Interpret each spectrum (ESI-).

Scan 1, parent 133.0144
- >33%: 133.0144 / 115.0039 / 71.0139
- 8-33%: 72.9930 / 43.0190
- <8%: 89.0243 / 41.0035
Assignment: C4H6O5, seen as [M-H]-. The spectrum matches Malic acid, O=C(O)CC(O)C(=O)O (MSI level 2). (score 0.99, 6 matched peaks). RT 13.7 min. Energy setting: 77.
Peak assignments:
  41.0035 C2HO-
  43.0190 C2H3O-
  71.0139 C3H3O2-
  72.9930 C2HO3-
  89.0243 C3H5O3-
  115.0039 C4H3O4-
  133.0144 precursor

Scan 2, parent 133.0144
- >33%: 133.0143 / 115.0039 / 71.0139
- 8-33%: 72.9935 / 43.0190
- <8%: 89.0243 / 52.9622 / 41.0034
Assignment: Malic acid, C4H6O5, [M-H]-, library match (level 2). SMILES O=C(O)CC(O)C(=O)O. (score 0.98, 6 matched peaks). RT 13.6 min. Energy setting: 77.
Peak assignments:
  41.0034 C2HO-
  43.0190 C2H3O-
  71.0139 C3H3O2-
  72.9935 C2HO3-
  89.0243 C3H5O3-
  115.0039 C4H3O4-
  133.0143 precursor

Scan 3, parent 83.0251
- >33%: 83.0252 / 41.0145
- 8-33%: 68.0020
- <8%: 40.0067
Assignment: C3H3N2O-; most likely C3H4N2O as [M-H]-. No structure assigned. RT 13.7 min. Energy setting: 77.
Candidates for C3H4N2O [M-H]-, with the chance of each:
  43% N-cyanoacetamide, CC(=O)NC#N
  57% something else
Peak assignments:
  68.0020 C2N2O-•
  83.0252 precursor

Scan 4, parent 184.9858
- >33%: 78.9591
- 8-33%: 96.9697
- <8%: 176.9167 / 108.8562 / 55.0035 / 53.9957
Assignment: C3H6O7P-; most likely C3H7O7P as [M-H]-. No structure assigned. RT 13.8 min. Energy setting: 77.
Candidates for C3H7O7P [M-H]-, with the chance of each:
  10% 3-phosphoglyceric acid, O=C(O)C(O)COP(=O)(O)O
  8% 2-phosphoglyceric acid, O=C(O)C(CO)OP(=O)(O)O
  82% something else
Peak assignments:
  78.9591 O3P-
  96.9697 H2O4P-

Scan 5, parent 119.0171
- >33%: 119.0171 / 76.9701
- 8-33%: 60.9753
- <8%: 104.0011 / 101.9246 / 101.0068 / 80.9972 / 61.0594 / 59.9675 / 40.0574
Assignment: Tentative composition C4H7O2S-. Likely class: Sulfonyls. RT 13.7 min. Energy setting: 77.
Peak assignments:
  60.9753 CHOS-
  76.9701 CHO2S-
  101.0068 C4H5OS-
  119.0171 precursor

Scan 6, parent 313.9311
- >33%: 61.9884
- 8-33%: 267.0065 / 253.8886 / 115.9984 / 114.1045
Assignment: Not annotated. RT 13.6 min. Energy setting: 77.

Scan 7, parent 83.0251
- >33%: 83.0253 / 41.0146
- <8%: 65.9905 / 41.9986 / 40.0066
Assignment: C3H3N2O-; most likely C3H4N2O as [M-H]-. No structure assigned. RT 14.0 min. Energy setting: 77.
Candidates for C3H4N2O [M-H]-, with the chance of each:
  30% N-cyanoacetamide, CC(=O)NC#N
  70% something else
Peak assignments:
  41.9986 CNO-
  83.0253 precursor

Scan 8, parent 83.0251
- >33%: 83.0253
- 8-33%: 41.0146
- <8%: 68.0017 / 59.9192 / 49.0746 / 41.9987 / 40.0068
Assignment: C3H3N2O-; most likely C3H4N2O as [M-H]-. No structure assigned. RT 13.5 min. Energy setting: 77.
Candidates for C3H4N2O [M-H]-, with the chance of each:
  43% N-cyanoacetamide, CC(=O)NC#N
  57% something else
Peak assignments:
  41.9987 CNO-
  68.0017 C2N2O-•
  83.0253 precursor

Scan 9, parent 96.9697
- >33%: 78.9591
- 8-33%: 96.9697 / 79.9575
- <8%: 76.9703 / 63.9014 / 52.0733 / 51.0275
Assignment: Unassigned. RT 13.8 min. Energy setting: 77.

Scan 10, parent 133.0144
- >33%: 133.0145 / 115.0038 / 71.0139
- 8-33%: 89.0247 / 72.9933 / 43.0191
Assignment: C4H6O5, seen as [M-H]-. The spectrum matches Malic acid, O=C(O)CC(O)C(=O)O (MSI level 2). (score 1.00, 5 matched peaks). RT 13.7 min. Energy setting: 77.
Peak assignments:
  43.0191 C2H3O-
  71.0139 C3H3O2-
  72.9933 C2HO3-
  89.0247 C3H5O3-
  115.0038 C4H3O4-
  133.0145 precursor

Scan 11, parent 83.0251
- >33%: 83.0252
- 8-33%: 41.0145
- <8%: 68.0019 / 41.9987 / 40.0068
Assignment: C3H3N2O-; most likely C3H4N2O as [M-H]-. No structure assigned. RT 13.6 min. Energy setting: 77.
Candidates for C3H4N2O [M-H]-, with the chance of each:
  43% N-cyanoacetamide, CC(=O)NC#N
  57% something else
Peak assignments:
  41.9987 CNO-
  68.0019 C2N2O-•
  83.0252 precursor

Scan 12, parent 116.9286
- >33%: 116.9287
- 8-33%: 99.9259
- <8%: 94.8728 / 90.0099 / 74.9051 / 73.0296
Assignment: Unknown. RT 13.6 min. Energy setting: 77.

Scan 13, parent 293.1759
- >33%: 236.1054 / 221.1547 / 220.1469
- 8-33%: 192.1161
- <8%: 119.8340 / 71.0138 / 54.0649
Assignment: No annotation. RT 13.9 min. Energy setting: 77.

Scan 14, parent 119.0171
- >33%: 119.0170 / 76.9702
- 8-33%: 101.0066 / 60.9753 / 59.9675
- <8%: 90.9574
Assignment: Tentative composition C4H7O2S-. Likely class: Sulfonyls. RT 13.6 min. Energy setting: 77.
Peak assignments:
  60.9753 CHOS-
  76.9702 CHO2S-
  101.0066 C4H5OS-
  119.0170 precursor

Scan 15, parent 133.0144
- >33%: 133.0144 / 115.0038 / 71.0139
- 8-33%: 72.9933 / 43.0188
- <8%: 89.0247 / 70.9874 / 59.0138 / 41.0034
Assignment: Neutral formula C4H6O5 ([M-H]-); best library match Malic acid, SMILES OC(=O)C(O)CC(=O)O. A positional isomer or stereoisomer could give the same spectrum. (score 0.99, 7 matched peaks). RT 13.8 min. Energy setting: 77.
Peak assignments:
  41.0034 C2HO-
  43.0188 C2H3O-
  59.0138 C2H3O2- acetate or sugar cross-ring ion
  71.0139 C3H3O2-
  72.9933 C2HO3-
  89.0247 C3H5O3-
  115.0038 C4H3O4-
  133.0144 precursor

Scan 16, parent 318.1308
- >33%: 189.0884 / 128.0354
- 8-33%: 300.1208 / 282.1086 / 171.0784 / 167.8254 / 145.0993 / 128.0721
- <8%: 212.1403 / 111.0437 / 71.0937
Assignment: The ion is C12H20N3O7-. RT 13.8 min. Energy setting: 77.
Peak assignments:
  128.0354 C5H6NO3-
  128.0721 C6H10NO2-
  145.0993 C6H13N2O2-
  171.0784 C7H11N2O3-
  189.0884 C7H13N2O4-
  212.1403 C10H18N3O2-
  300.1208 C12H18N3O6-

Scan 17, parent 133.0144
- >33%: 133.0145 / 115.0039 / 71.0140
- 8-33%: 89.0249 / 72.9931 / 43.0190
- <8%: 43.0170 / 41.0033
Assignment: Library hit: Malic acid; C4H6O5; [M-H]-; O=C(O)C(O)CC(=O)O. A positional isomer or stereoisomer could give the same spectrum. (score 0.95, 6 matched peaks). RT 13.5 min. Energy setting: 77.
Peak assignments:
  41.0033 C2HO-
  43.0190 C2H3O-
  71.0140 C3H3O2-
  72.9931 C2HO3-
  89.0249 C3H5O3-
  115.0039 C4H3O4-
  133.0145 precursor

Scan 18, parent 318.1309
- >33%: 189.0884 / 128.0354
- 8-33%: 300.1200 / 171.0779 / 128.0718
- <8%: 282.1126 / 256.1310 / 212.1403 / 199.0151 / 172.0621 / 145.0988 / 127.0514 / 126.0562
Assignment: The ion is C12H20N3O7-. Likely class: Carboxylic acids and derivatives. RT 13.9 min. Energy setting: 77.
Peak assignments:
  127.0514 C5H7N2O2-
  128.0354 C5H6NO3-
  128.0718 C6H10NO2-
  145.0988 C6H13N2O2-
  171.0779 C7H11N2O3-
  172.0621 C7H10NO4-
  189.0884 C7H13N2O4-
  212.1403 C10H18N3O2-
  256.1310 C11H18N3O4-
  300.1200 C12H18N3O6-

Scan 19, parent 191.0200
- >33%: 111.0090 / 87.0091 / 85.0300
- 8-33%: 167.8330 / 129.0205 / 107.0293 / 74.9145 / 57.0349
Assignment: [M-H]- of Citric acid (C6H8O7); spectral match. O=C(O)CC(O)(CC(=O)O)C(=O)O. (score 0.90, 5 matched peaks). RT 13.5 min. Energy setting: 77.
Peak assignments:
  57.0349 C3H5O-
  85.0300 C4H5O2-
  87.0091 C3H3O3-
  111.0090 C5H3O3-

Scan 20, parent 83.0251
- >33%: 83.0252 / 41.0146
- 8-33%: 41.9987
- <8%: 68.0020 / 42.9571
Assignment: C3H3N2O-; most likely C3H4N2O as [M-H]-. No structure assigned. RT 13.9 min. Energy setting: 77.
Candidates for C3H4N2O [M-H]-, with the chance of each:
  37% N-cyanoacetamide, CC(=O)NC#N
  63% something else
Peak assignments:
  41.9987 CNO-
  68.0020 C2N2O-•
  83.0252 precursor

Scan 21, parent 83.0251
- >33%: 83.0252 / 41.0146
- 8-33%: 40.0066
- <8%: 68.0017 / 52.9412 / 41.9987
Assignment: C3H3N2O-; most likely C3H4N2O as [M-H]-. No structure assigned. RT 13.8 min. Energy setting: 77.
Candidates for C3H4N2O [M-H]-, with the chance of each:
  43% N-cyanoacetamide, CC(=O)NC#N
  57% something else
Peak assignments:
  41.9987 CNO-
  68.0017 C2N2O-•
  83.0252 precursor

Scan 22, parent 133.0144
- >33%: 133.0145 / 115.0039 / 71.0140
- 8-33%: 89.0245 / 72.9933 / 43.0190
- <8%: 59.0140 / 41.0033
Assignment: Malic acid, C4H6O5, [M-H]-, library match (level 2). SMILES O=C(O)CC(O)C(=O)O. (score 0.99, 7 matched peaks). RT 13.9 min. Energy setting: 77.
Peak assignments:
  41.0033 C2HO-
  43.0190 C2H3O-
  59.0140 C2H3O2- acetate or sugar cross-ring ion
  71.0140 C3H3O2-
  72.9933 C2HO3-
  89.0245 C3H5O3-
  115.0039 C4H3O4-
  133.0145 precursor

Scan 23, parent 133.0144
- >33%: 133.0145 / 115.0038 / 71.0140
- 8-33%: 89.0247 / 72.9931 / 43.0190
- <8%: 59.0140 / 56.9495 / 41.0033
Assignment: Neutral formula C4H6O5 ([M-H]-); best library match Malic acid, SMILES C(C(=O)O)C(O)C(=O)O. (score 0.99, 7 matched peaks). RT 13.5 min. Energy setting: 77.
Peak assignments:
  41.0033 C2HO-
  43.0190 C2H3O-
  59.0140 C2H3O2- acetate or sugar cross-ring ion
  71.0140 C3H3O2-
  72.9931 C2HO3-
  89.0247 C3H5O3-
  115.0038 C4H3O4-
  133.0145 precursor

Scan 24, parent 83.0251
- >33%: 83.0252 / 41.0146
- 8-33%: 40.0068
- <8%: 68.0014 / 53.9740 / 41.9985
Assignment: C3H3N2O-; most likely C3H4N2O as [M-H]-. No structure assigned. RT 13.8 min. Energy setting: 77.
Candidates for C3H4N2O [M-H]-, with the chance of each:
  43% N-cyanoacetamide, CC(=O)NC#N
  57% something else
Peak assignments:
  41.9985 CNO-
  68.0014 C2N2O-•
  83.0252 precursor

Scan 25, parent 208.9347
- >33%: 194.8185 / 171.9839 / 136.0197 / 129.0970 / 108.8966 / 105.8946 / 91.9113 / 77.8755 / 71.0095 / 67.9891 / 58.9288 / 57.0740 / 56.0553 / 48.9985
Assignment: Not annotated. RT 13.7 min. Energy setting: 77.

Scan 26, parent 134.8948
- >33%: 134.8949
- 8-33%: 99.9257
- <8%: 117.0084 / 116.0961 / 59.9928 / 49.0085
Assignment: Not annotated. RT 13.9 min. Energy setting: 77.

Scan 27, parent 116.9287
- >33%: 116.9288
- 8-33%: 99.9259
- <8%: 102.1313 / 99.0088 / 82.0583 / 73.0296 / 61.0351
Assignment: Unknown. RT 13.5 min. Energy setting: 77.

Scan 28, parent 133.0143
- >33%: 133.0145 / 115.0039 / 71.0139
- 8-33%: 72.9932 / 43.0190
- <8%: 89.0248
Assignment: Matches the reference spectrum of Malic acid. Formula C4H6O5, ion [M-H]-, structure O=C(O)CC(O)C(=O)O. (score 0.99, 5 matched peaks). RT 13.8 min. Energy setting: 77.
Peak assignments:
  43.0190 C2H3O-
  71.0139 C3H3O2-
  72.9932 C2HO3-
  89.0248 C3H5O3-
  115.0039 C4H3O4-
  133.0145 precursor

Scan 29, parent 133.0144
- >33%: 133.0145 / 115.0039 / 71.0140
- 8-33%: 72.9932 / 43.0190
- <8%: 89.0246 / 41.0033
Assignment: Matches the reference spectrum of Malic acid. Formula C4H6O5, ion [M-H]-, structure O=C(O)CC(O)C(=O)O. RT 13.9 min. Energy setting: 77.
Peak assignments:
  41.0033 C2HO-
  43.0190 C2H3O-
  71.0140 C3H3O2-
  72.9932 C2HO3-
  89.0246 C3H5O3-
  115.0039 C4H3O4-
  133.0145 precursor

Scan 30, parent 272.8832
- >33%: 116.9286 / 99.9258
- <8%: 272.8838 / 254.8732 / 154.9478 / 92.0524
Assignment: Unknown. RT 13.7 min. Energy setting: 77.

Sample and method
Source: Escherichia coli
Mass spectrometer: Thermo Orbitrap Exploris 240
Material: bacterial cell pellet
Strain: clinical isolate
Time: 2 h
Treatment: untreated growth control
Sample: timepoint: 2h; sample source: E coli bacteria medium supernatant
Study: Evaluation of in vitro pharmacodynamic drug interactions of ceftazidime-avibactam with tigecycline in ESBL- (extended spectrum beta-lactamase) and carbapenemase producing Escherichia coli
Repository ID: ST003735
